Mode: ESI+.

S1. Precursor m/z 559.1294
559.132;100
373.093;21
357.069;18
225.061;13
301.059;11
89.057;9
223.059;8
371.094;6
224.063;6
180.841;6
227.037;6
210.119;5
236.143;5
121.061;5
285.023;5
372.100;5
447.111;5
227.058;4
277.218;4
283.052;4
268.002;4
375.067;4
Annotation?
Not annotated. Eluted at 618 s.

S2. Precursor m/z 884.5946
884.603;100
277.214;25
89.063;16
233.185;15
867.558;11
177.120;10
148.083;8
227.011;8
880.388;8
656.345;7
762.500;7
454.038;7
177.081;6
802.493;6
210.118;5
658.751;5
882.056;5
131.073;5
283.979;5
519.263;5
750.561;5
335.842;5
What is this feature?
Unknown. Eluted at 630 s.

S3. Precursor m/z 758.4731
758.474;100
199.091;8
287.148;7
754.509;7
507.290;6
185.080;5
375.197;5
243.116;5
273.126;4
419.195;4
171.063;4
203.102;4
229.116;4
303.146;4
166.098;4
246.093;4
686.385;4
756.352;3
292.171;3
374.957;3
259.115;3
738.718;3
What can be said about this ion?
Not annotated. Eluted at 634 s.

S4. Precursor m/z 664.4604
664.461;100 C34H66NO11+ (precursor)
233.189;21
89.060;15 C4H9O2+
277.217;13 C18H29O2+
647.438;13 C34H63O11+ (loss of NH3)
133.086;11 C6H13O3+
177.112;5 C8H17O4+
234.194;4
648.442;3
121.064;3 C8H9O+
131.069;3 C6H11O3+
165.093;3
278.219;3
166.094;3
321.241;2 C20H33O3+
303.227;2
535.307;2 C26H47O11+
607.401;2 C31H59O11+ (loss of C3H7N)
91.056;2
662.446;2
658.966;2
327.081;2
Annotation?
C34H66NO11+; most likely C34H62O11 as [M+NH4]+. No structure assigned. (p = 0.95). Eluted at 617 s.
Candidates for C34H62O11 [M+NH4]+, with the chance of each: CCCCCCCCc1ccc(OCCOCCOCCOCCOCCOCCOCCOCCOCCOCCO)cc1 24%; Oxtoxynol-10, CC(C)(C)CC(C)(C)c1ccc(OCCOCCOCCOCCOCCOCCOCCOCCOCCOCCO)cc1 16%; CCCCCCCCc1ccccc1OCCOCCOCCOCCOCCOCCOCCOCCOCCOCCO 3%; not listed 57%

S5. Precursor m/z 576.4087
576.409;100 C30H58NO9+ (precursor)
559.384;24 C30H55O9+ (loss of NH3)
133.088;8
560.385;8
233.188;6
177.113;6 C8H17O4+
277.222;5
89.060;5 C4H9O2+
447.252;4
147.081;2 C10H11O+
165.095;2
561.393;2
321.242;2
191.110;2
221.138;2 C10H21O5+
209.117;2 C12H17O3+
234.195;1
122.070;1
278.218;1
163.113;1
448.261;1
87.045;1
Which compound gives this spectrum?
The ion is C30H58NO9+. (p = 1.00). Eluted at 616 s.

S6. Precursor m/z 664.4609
664.462;100 C34H66NO11+ (precursor)
233.190;22
133.085;17 C6H13O3+
647.429;15 C34H63O11+ (loss of NH3)
277.219;12
89.060;10 C4H9O2+
147.078;6
278.220;6
221.139;5 C10H21O5+
648.432;5
165.093;5
321.242;4 C20H33O3+
134.091;3
234.193;3
163.111;3 C11H15O+
535.316;3
164.115;3
515.349;2
191.108;2
177.128;2 C12H17O+
647.508;2
209.125;2
What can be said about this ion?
The ion is C34H66NO11+. Likely class: Benzene and substituted derivatives. (p = 0.99). Eluted at 616 s.

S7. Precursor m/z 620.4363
620.435;100 C32H62NO10+ (precursor)
603.410;17 C32H59O10+ (loss of NH3)
233.190;15
133.086;13 C6H13O3+
89.059;11 C4H9O2+
277.217;11 C18H29O2+
121.066;6
165.093;6
604.408;6 C31H58NO10+ (loss of CH4)
147.079;5 C10H11O+
177.109;5
491.285;4 C24H43O10+
235.200;3
150.062;3
234.188;3
259.207;2
221.140;2
207.136;2 C13H19O2+
175.099;2
278.223;2
321.250;2
287.155;2
What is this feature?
The ion is C32H62NO10+. (p = 0.99). Eluted at 636 s.

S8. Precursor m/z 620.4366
620.435;100 C32H62NO10+ (precursor)
603.410;17 C32H59O10+ (loss of NH3)
233.190;13
277.216;12 C18H29O2+
133.087;10
89.059;8 C4H9O2+
177.112;6 C8H17O4+
209.116;5 C12H17O3+
165.091;4 C10H13O2+
234.194;3
147.079;3 C10H11O+
491.282;3 C24H43O10+
121.065;3 C8H9O+
321.242;2 C20H33O3+
134.088;2
278.216;2
604.420;2
135.083;2
605.412;2
91.056;1
175.098;1
87.044;1 C4H7O2+
Annotation?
The ion is C32H62NO10+. Likely class: Benzene and substituted derivatives. (p = 0.99). Eluted at 630 s.

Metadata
Organism or sample type: Citrus sinensis
Acquired on: maXis 4G
Material: leaf
Extract: ethanol (100%)
Study: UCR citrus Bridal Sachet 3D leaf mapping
Tags: citrus, orange, HLB, greening, leaf
